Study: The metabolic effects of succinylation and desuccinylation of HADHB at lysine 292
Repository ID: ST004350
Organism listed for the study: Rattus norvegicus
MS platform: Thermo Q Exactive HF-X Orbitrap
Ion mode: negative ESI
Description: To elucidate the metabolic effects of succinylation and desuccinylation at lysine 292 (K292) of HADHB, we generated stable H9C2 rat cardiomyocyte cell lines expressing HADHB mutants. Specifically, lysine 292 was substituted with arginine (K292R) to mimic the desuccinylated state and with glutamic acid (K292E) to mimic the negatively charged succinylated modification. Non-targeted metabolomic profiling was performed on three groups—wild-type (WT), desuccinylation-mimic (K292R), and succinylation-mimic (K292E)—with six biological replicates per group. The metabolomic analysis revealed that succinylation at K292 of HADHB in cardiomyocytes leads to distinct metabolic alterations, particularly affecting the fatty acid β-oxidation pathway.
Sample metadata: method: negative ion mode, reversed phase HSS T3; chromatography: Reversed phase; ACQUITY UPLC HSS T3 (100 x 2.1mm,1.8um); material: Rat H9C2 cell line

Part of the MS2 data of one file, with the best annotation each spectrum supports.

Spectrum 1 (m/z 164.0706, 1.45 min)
72.0078  37 C2H2NO2- (loss of C7H8), 96.9683  5
121.0280  12 C7H5O2- (loss of C2H5N), 147.0430  100 C9H7O2- (loss of NH3)
148.0473  7, 149.0092  17
164.0712  64 C9H10NO2- (precursor)
Annotation?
Phenylalanine, C9H11NO2, [M-H]-, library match (level 2). SMILES NC(Cc1ccccc1)C(=O)O

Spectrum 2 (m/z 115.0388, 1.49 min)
59.0127  15 C2H3O2- (loss of C3H4O), 70.0366  6
71.0493  58 C4H7O- (loss of CO2), 87.0440  6 C4H7O2- (loss of CO)
97.9307  45, 115.0389  100 C5H7O3- (precursor)
Identity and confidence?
Likely formula C5H8O3 ([M-H]-, ion C5H7O3-).
Structure candidates for C5H8O3 [M-H]-, most likely first: 4-hydroxypent-2-enoic acid, CC(O)C=CC(=O)O 0.09; 3-Oxopentanoic acid, CCC(=O)CC(=O)O 0.09; 2-Oxopentanoic acid, CCCC(=O)C(=O)O 0.08; none of these 0.74

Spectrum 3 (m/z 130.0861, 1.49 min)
85.0284  1 C4H5O2- (loss of C2H7N), 85.0646  1 C5H9O- (loss of CH3NO)
87.0442  1 C4H7O2- (loss of C2H5N), 88.0394  1 C3H6NO2- (loss of C3H6)
130.0855  100 C6H12NO2- (precursor)
What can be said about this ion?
Composition C6H12NO2-; not identified further.

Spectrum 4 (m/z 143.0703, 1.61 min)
57.0336  8 C3H5O- (loss of C4H6O2), 59.0127  23 C2H3O2- (loss of C5H8O)
61.0168  12, 71.0125  15 C3H3O2- (loss of C4H8O)
71.0492  8 C4H7O- (loss of C3H4O2), 72.0077  8
79.9563  20, 83.0494  14 C5H7O- (loss of C2H4O2)
85.0284  15 C4H5O2- (loss of C3H6O), 87.0074  8 C3H3O3- (loss of C4H8)
97.0646  35 C6H9O- (loss of CH2O2), 99.0438  12 C5H7O2- (loss of C2H4O)
99.0799  29 C6H11O- (loss of CO2), 100.0751  9
102.0546  9, 125.0234  9
125.0592  32 C7H9O2- (loss of H2O), 143.0709  100 C7H11O3- (precursor)
Which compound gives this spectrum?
Composition C7H11O3-; not identified further.

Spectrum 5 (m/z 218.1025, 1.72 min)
71.0125  12 C3H3O2-, 71.0491  12 C4H7O- from *C(C)(C)CO
78.9577  5, 88.0393  100 C3H6NO2-
98.9550  4, 146.0808  61 C6H12NO3- from *NC(=O)C(O)C(C)(C)CO
218.1029  15 C9H16NO5- (precursor)
Identity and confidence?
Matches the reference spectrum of pantothenic acid. Formula C9H17NO5, ion [M-H]-, structure CC(C)(CO)C(O)C(=O)NCCC(=O)O.

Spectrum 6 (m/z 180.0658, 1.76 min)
59.0126  21 C2H3O2-, 71.0125  11 C3H3O2-
72.0083  9 C2H2NO2-, 78.9576  7
85.0283  7 C4H5O2- (loss of C5H5NO), 87.0074  29 C3H3O3- (loss of C6H7N)
96.9681  9, 99.0079  8 C4H3O3- (loss of C5H7N)
101.0232  6 C4H5O3- (loss of C5H5N), 107.0485  23 C7H7O- (loss of C2H3NO2)
117.0179  6, 119.0483  72 C8H7O- (loss of CH3NO2)
125.0232  6 C6H5O3- (loss of C3H5N), 134.0606  7 C8H8NO- (loss of CH2O2)
136.0760  100 C8H10NO- (loss of CO2), 161.0451  21
163.0379  24 C9H7O3- (loss of NH3), 180.0658  91 C9H10NO3- (precursor)
Best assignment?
Composition C9H10NO3-; not identified further.

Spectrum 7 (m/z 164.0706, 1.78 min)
72.0077  36 C2H2NO2- (loss of C7H8), 91.0545  6 C7H7- (loss of C2H3NO2)
103.0537  13 C8H7- (loss of CH3NO2), 147.0448  100 C9H7O2- (loss of NH3)
148.0471  7, 164.0711  63 C9H10NO2- (precursor)
Identity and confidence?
Composition C9H10NO2-; not identified further.

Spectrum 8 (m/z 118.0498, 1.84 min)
59.0127  100 C2H3O2- (loss of C2H5NO), 71.0492  10
72.0077  23 C2H2NO2- (loss of C2H6O), 73.0286  12 C3H5O2- (loss of CH3NO)
74.0236  41 C2H4NO2- (loss of C2H4O), 99.9248  11
100.9252  89, 101.9230  6
118.0494  12 C4H8NO3- (precursor)
Best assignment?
Likely formula C4H9NO3 ([M-H]-, ion C4H8NO3-).
Structure candidates for C4H9NO3 [M-H]-, most likely first: threonine, CC(O)C(N)C(=O)O 0.44; 2,3-dihydroxybutanamide, CC(O)C(O)C(N)=O 0.08; .gamma.-Amino-.beta.-hydroxybutyric acid, NCC(O)CC(=O)O 0.05; none of these 0.43

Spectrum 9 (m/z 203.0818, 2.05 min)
59.0127  14, 72.0076  29 C2H2NO2-
74.0235  46 C2H4NO2-, 80.9641  10
116.0497  100 C8H6N- (loss of C3H5NO2), 117.0534  5
121.0280  5, 142.0659  30 C10H8N- (loss of CH3NO2)
142.9352  5, 143.8641  5
159.0910  20 C10H11N2- (loss of CO2), 160.8920  23
161.8932  10, 186.0557  4
203.0826  58 C11H11N2O2- (precursor)
Which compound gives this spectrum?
Tentative: Tryptophan (C11H12N2O2, [M-H]-), NC(Cc1c[nH]c2ccccc12)C(=O)O, or a close isomer. Belongs to Organoheterocyclic compounds > Indoles and derivatives.

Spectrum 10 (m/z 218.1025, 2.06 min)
71.0125  12 C3H3O2-, 71.0491  12 C4H7O- from *C(C)(C)CO
88.0394  100 C3H6NO2-, 146.0809  63 C6H12NO3- from *NC(=O)C(O)C(C)(C)CO
218.1030  15 C9H16NO5- (precursor)
Best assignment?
Putatively pantothenic acid (C9H17NO5, [M-H]-): CC(C)(CO)C(O)C(=O)NCCC(=O)O Isomers are not excluded.

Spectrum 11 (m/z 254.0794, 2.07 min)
71.0125  9 C3H3O2-, 71.0491  4 C4H7O- from *C(C)(C)CO
78.9577  5 CClO2-, 88.0394  100 C3H6NO2-
146.0809  45 C6H12NO3- from *NC(=O)C(O)C(C)(C)CO, 218.1030  62
219.1059  4
What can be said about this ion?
Best structure, with high confidence: pantothenic acid, CC(C)(CO)C(O)C(=O)NCCC(=O)O (C9H17NO5, [M+Cl]-).
Structure candidates for C9H17NO5 [M+Cl]-, most likely first: pantothenic acid, CC(C)(CO)C(O)C(=O)NCCC(=O)O 0.96; none of these 0.04

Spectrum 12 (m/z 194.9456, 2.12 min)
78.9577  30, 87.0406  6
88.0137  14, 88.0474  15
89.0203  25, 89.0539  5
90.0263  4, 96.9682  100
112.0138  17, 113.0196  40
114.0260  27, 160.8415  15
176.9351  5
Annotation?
Not annotated.

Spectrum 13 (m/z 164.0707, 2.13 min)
72.0077  34 C2H2NO2- (loss of C7H8), 121.0278  20 C7H5O2- (loss of C2H5N)
147.0446  100 C9H7O2- (loss of NH3), 148.0471  7
149.0089  16, 164.0710  61 C9H10NO2- (precursor)
Best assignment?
Composition C9H10NO2-; not identified further. Class: Carboxylic acids and derivatives.

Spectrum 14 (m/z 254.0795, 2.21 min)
59.0126  9 C2H3O2- acetate or sugar cross-ring ion, 71.0125  10 C3H3O2-
71.0490  5 C4H7O- from *C(C)(C)CO, 78.9578  15 CClO2-
88.0394  100 C3H6NO2-, 96.9682  6 CH2ClO3-
146.0810  50 C6H12NO3- from *NC(=O)C(O)C(C)(C)CO, 167.0813  5
196.8928  12, 218.1031  66
219.1066  4
Best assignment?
Best structure, with high confidence: pantothenic acid, CC(C)(CO)C(O)C(=O)NCCC(=O)O (C9H17NO5, [M+Cl]-). Class: Organooxygen compounds.
Structure candidates for C9H17NO5 [M+Cl]-, most likely first: pantothenic acid, CC(C)(CO)C(O)C(=O)NCCC(=O)O 0.94; none of these 0.06

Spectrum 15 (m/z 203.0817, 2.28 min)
72.0077  25 C2H2NO2-, 74.0235  47 C2H4NO2- glycinate
116.0497  100 C8H6N- from *c1c[nH]c2ccccc12, 117.0535  5
142.0659  28 C10H8N- (loss of CH3NO2), 159.0910  20 C10H11N2- (loss of CO2)
186.0556  5, 203.0824  52 C11H11N2O2- (precursor)
Best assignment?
Neutral formula C11H12N2O2 ([M-H]-); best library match Tryptophan, SMILES NC(Cc1c[nH]c2ccccc12)C(=O)O.

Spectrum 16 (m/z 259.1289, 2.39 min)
78.9577  19, 96.9681  15
128.0346  100 C5H6NO3-, 130.0855  90 C6H12NO2-
176.9099  4, 179.1179  4 C10H15N2O- (loss of CH4O4)
183.0012  5, 197.1299  16
200.0286  9, 201.0318  4
223.1078  10 C11H15N2O3- (loss of 2 H2O), 241.1195  11
What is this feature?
Composition C11H19N2O5-; not identified further.

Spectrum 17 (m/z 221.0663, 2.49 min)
59.0127  100 C2H3O2-, 73.0286  11 C3H5O2-
78.9578  12, 96.9680  4
101.0233  10 C4H5O3-, 161.0039  6
161.0452  11, 162.8372  12
175.0479  11, 176.0515  6
198.0694  4
What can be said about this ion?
Composition C8H13O7-; not identified further.

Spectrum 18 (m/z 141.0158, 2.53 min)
59.0128  100 C2H3O2- (loss of C2HF3)
Best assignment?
The ion is best explained as C4H4F3O2-.

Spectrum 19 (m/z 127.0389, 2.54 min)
55.0176  9 C3H3O- (loss of C3H4O2), 57.9745  27
59.0127  15 C2H3O2- (loss of C4H4O), 71.0125  11 C3H3O2- (loss of C3H4O)
81.0337  9 C5H5O- (loss of CH2O2), 82.0287  25
83.0128  11 C4H3O2- (loss of C2H4O), 83.0494  100 C5H7O- (loss of CO2)
84.0446  13, 85.0285  32 C4H5O2- (loss of C2H2O)
86.0055  7, 98.9540  6
99.0438  10 C5H7O2- (loss of CO), 101.0058  34
127.0389  80 C6H7O3- (precursor)
What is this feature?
Composition C6H7O3-; not identified further.

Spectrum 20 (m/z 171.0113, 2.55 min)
59.0127  4 C2H3O2-, 78.9576  5
79.9560  100, 89.0230  49 C3H5O3- (loss of C4H2S)
96.9681  8, 99.9249  5
115.9196  4, 125.0955  5
127.0760  4, 127.1112  16
134.8641  5, 136.8617  4
171.0114  62 C7H7O3S- (precursor)
What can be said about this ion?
Likely formula C7H8O3S ([M-H]-, ion C7H7O3S-).
Structure candidates for C7H8O3S [M-H]-, most likely first: p-Toluenesulfonic acid, Cc1ccc(S(=O)(=O)O)cc1 0.44; Phenylmethanesulfonic acid, O=S(=O)(O)Cc1ccccc1 0.12; 2-Methylbenzenesulfonic acid, Cc1ccccc1S(=O)(=O)O 0.10; Cc1ccc(S(=O)O)c(O)c1 (in silico) 0.03; none of these 0.31

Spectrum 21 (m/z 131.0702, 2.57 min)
57.0336  11 C3H5O- (loss of C3H6O2), 59.0127  10 C2H3O2- (loss of C4H8O)
69.0332  8 C4H5O- (loss of C2H6O2), 71.0125  6 C3H3O2- (loss of C3H8O)
71.0492  7 C4H7O- (loss of C2H4O2), 72.9918  9 C2HO3- (loss of C4H10)
73.0286  57 C3H5O2- (loss of C3H6O), 75.0075  5 C2H3O3- (loss of C4H8)
85.0284  29 C4H5O2- (loss of C2H6O), 85.0646  100 C5H9O- (loss of CH2O2)
86.0680  5, 87.0441  49 C4H7O2- (loss of C2H4O)
87.0807  6 C5H11O- (loss of CO2), 88.0394  26
113.0234  5, 113.0596  22 C6H9O2- (loss of H2O)
129.0547  5, 131.0706  54 C6H11O3- (precursor)
Best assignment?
Composition C6H11O3-; not identified further.

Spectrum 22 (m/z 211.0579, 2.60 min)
59.0126  8 C2H3O2-, 78.9576  18
129.0547  100 C6H9O3- (loss of C2H3NaO2), 130.0583  4
What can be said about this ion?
Composition C8H12NaO5-; not identified further. This ion alone may not settle the call.

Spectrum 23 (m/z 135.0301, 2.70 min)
65.0134  3 C3HN2- (loss of C2H2N2O), 92.0238  75 C4H2N3- (loss of HNCO)
99.9250  3, 107.0355  47 C4H3N4- (loss of CO)
108.0389  5, 135.0310  100 C5H3N4O- (precursor)
Identity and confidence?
Likely formula C5H4N4O ([M-H]-, ion C5H3N4O-). Class: Imidazopyrimidines.
Structure candidates for C5H4N4O [M-H]-, most likely first: Hypoxanthine, Oc1ncnc2nc[nH]c12 0.23; Allopurinol, Oc1ncnc2n[nH]cc12 0.16; 2-Hydroxypurine, O=c1ncc2[nH]cnc2[nH]1 0.05; none of these 0.56

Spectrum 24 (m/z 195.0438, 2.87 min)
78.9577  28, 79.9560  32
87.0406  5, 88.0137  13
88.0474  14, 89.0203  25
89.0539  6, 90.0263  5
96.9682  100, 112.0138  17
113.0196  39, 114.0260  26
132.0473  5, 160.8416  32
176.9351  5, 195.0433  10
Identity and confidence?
No confident match or formula.

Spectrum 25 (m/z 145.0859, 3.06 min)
57.0336  3 C3H5O- (loss of C4H8O2), 59.0127  4 C2H3O2- (loss of C5H10O)
71.0492  3 C4H7O- (loss of C3H6O2), 83.0494  16 C5H7O- (loss of C2H6O2)
84.0446  3, 85.0647  14 C5H9O- (loss of C2H4O2)
87.0074  4 C3H3O3- (loss of C4H10), 99.0799  65 C6H11O- (loss of CH2O2)
100.0837  3, 101.0593  24 C5H9O2- (loss of C2H4O)
101.0963  3 C6H13O- (loss of CO2), 102.0547  41
118.0287  6, 127.0404  3
127.0496  4, 127.0757  10 C7H11O2- (loss of H2O)
128.0347  24, 145.0853  100 C7H13O3- (precursor)
What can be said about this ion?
Composition C7H13O3-; not identified further.

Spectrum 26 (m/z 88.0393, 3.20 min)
59.0127  6 C2H3O2- (loss of CH3N), 71.0124  11 C3H3O2- (loss of NH3)
76.0169  2, 88.0394  100 C3H6NO2- (precursor)
Identity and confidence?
Likely formula C3H7NO2 ([M-H]-, ion C3H6NO2-).
Structure candidates for C3H7NO2 [M-H]-, most likely first: Alanine, CC(N)C(=O)O 0.16; beta-Alanine, NCCC(=O)O 0.13; none of these 0.71

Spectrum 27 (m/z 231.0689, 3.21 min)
59.0128  1 C2H3O2-, 79.9560  10
80.9641  1 HO3S-, 231.0676  100 C10H15O4S- (precursor)
What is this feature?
Likely formula C10H16O4S ([M-H]-, ion C10H15O4S-).
Structure candidates for C10H16O4S [M-H]-, most likely first: 4,7,7-trimethyl-3-oxobicyclo[2.2.1]heptane-2-sulfonic acid, CC12CCC(C(S(=O)(=O)O)C1=O)C2(C)C 0.22; 5,6,6-trimethyl-3-oxobicyclo[2.2.1]heptane-2-sulfonic acid, CC1C2CC(C(S(=O)(=O)O)C2=O)C1(C)C 0.10; CC12CCC(CC1=O)C2(C)CS(=O)(=O)O 0.04; none of these 0.64

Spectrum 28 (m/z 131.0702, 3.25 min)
85.0646  100 C5H9O- (loss of CH2O2), 87.0439  5 C4H7O2- (loss of C2H4O)
131.0706  84 C6H11O3- (precursor)
What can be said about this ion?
Composition C6H11O3-; not identified further.

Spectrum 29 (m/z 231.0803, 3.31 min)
59.0127  27 C2H3O2-, 74.0235  100 C2H4NO2-
78.9577  8, 79.9559  39
80.9640  6 HO3S-, 84.0810  5 C5H10N-
96.0805  7 C6H10N-, 111.0553  6 C5H7N2O-
141.1020  8 C7H13N2O- (loss of C2H2O2S), 153.1024  63 C8H13N2O- (loss of CH2O2S)
170.8922  5, 171.1028  8
185.0921  50 C8H13N2O3- (loss of CH2S), 197.0916  41 C9H13N2O3- (loss of H2S)
Best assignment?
Likely formula C9H16N2O3S ([M-H]-, ion C9H15N2O3S-). Class: Carboxylic acids and derivatives.
Structure candidates for C9H16N2O3S [M-H]-, most likely first: CCCC1NC(C(=O)NCC(=O)O)CS1 (in silico) 0.09; CC(C)C1NC(C(=O)NCC(=O)O)CS1 (in silico) 0.05; none of these 0.86
